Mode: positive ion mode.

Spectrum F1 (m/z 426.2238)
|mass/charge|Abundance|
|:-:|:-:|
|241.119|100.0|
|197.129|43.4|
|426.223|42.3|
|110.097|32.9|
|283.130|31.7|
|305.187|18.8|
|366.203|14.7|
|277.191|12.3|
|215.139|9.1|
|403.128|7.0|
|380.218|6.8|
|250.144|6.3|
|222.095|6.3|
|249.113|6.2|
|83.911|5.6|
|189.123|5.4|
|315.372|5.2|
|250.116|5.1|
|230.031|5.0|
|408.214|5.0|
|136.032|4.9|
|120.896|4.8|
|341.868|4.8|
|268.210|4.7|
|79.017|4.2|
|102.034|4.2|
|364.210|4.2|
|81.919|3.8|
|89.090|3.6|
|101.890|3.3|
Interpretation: Ion formula probably C20H32N3O7+. Confidence 0.63. CE 20.
Peaks:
426.223 precursor
408.214 C20H30N3O6+
380.218 C19H30N3O5+
366.203 C18H28N3O5+
305.187 C17H25N2O3+
283.130 C13H19N2O5+
277.191 C16H25N2O2+
250.144 C14H20NO3+
249.113 C14H17O4+
241.119 C11H17N2O4+
215.139 C10H19N2O3+
197.129 C10H17N2O2+
189.123 C8H17N2O3+
110.097 C7H12N+
102.034 C7H4N+

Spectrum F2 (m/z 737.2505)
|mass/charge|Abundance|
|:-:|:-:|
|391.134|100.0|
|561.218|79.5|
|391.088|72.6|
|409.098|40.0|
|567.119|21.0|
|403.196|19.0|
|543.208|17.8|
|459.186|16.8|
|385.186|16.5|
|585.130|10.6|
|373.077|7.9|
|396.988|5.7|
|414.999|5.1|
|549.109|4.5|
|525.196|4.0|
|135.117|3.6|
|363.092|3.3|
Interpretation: Formula only (level 4): C31H44O20, [M+H]+. CE 10.
Peaks:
585.130 C21H29O19+
567.119 C21H27O18+
561.218 C25H37O14+
549.109 C21H25O17+
543.208 C25H35O13+
459.186 C21H31O11+
414.999 C11H11O17+
409.098 C15H21O13+
403.196 C19H31O9+
396.988 C11H9O16+
391.134 C27H19O3+
391.088 C15H19O12+
385.186 C19H29O8+
373.077 C15H17O11+

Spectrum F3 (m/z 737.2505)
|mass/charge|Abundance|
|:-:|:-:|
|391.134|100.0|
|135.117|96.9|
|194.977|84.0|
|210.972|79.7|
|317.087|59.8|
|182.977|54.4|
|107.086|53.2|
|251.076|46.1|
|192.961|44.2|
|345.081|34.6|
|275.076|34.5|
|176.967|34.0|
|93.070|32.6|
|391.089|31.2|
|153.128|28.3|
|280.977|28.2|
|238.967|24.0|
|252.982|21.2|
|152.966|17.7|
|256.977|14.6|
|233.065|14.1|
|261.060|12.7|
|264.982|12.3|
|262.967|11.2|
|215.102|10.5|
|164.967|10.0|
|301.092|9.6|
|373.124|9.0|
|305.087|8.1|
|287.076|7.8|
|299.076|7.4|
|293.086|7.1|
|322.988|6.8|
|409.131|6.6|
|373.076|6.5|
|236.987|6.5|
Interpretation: Formula C31H44O20 ([M+H]+), rings plus double bonds: 10. No structure assigned. CE 40.
Peaks:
391.134 C27H19O3+
373.124 C27H17O2+
373.076 C15H17O11+
345.081 C14H17O10+
322.988 C9H7O13+
317.087 C13H17O9+
305.087 C12H17O9+
301.092 C13H17O8+
299.076 C13H15O8+
293.086 C11H17O9+
287.076 C12H15O8+
280.977 C7H5O12+
275.076 C11H15O8+
264.982 C7H5O11+
261.060 C10H13O8+
256.977 C5H5O12+
252.982 C6H5O11+
251.076 C9H15O8+
238.967 C5H3O11+
236.987 C6H5O10+
233.065 C9H13O7+
210.972 C4H3O10+
194.977 C4H3O9+
192.961 C4HO9+
182.977 C3H3O9+
176.967 C4HO8+
164.967 C3HO8+
153.128 C10H17O+
152.966 C2HO8+
135.117 C10H15+
107.086 C8H11+
93.070 C7H9+

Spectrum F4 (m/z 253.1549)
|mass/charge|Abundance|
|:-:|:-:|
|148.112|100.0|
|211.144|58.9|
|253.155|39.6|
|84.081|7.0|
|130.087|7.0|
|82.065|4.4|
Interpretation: Ion formula probably C13H21N2O3+. Class: Carboxylic acids and derivatives. Confidence 0.87. CE 25.
Peaks:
253.155 precursor
211.144 C11H19N2O2+
148.112 C10H14N+
130.087 C6H12NO2+
84.081 C5H10N+
82.065 C5H8N+

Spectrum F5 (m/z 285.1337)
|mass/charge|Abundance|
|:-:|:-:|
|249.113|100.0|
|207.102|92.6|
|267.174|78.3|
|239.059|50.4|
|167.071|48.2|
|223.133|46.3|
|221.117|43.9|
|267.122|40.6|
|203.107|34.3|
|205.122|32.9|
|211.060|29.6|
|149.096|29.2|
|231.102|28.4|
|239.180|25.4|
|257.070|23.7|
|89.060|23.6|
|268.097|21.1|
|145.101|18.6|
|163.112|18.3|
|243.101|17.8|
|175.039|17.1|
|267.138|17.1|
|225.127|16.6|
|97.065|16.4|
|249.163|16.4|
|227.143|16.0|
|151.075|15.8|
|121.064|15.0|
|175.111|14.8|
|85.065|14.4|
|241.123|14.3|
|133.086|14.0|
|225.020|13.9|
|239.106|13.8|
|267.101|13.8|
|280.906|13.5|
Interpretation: Ion C14H21O6+, likely [M+H]+ of C14H20O6; structure open. Confidence 0.96. CE 20.
Peaks:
267.122 C14H19O5+
249.113 C14H17O4+
231.102 C14H15O3+
223.133 C13H19O3+
221.117 C13H17O3+
211.060 C10H11O5+
207.102 C12H15O3+
205.122 C13H17O2+
203.107 C13H15O2+
175.111 C12H15O+
167.071 C9H11O3+
163.112 C11H15O+
151.075 C9H11O2+
149.096 C10H13O+
145.101 C11H13+
133.086 C6H13O3+
121.064 C8H9O+
97.065 C6H9O+
89.060 C4H9O2+
85.065 C5H9O+

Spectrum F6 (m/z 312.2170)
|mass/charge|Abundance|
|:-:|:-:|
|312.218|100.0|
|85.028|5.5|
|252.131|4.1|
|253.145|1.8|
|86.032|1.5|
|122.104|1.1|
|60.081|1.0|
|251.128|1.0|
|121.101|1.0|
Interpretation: CAR 10:2, C17H29NO4, [M+H]+; acylcarnitine by its class-specific fragments. The chain is known only by its carbons and double bonds. CE 10.
Peaks:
312.218 precursor
121.101 C9H13+
85.028 C4H5O2+
60.081 C3H10N+

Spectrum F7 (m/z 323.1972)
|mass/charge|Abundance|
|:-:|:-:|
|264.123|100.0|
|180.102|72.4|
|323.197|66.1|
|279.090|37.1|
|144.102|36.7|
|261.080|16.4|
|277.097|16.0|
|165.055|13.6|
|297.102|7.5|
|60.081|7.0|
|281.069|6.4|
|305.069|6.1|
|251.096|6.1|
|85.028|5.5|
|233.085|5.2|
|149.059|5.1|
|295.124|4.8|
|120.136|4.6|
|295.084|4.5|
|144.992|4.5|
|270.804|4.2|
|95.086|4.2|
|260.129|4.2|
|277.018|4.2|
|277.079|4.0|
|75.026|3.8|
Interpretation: The ion is C17H27N2O4+. Confidence 0.95. CE 25.
Peaks:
323.197 precursor
264.123 C14H18NO4+
260.129 C15H18NO3+
180.102 C10H14NO2+
165.055 C9H9O3+
149.059 C9H9O2+
144.102 C7H14NO2+
95.086 C7H11+
85.028 C4H5O2+
60.081 C3H10N+

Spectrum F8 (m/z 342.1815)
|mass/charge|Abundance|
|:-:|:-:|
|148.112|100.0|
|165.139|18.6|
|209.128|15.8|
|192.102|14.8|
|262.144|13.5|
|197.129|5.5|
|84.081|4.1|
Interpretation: Formula C19H23N3O3 ([M+H]+), rings plus double bonds: 10. No structure assigned. CE 25.
Peaks:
262.144 C15H20NO3+
209.128 C11H17N2O2+
197.129 C10H17N2O2+
192.102 C11H14NO2+
165.139 C10H17N2+
148.112 C10H14N+
84.081 C5H10N+

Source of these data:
Organism listed for the study: Homo sapiens
Data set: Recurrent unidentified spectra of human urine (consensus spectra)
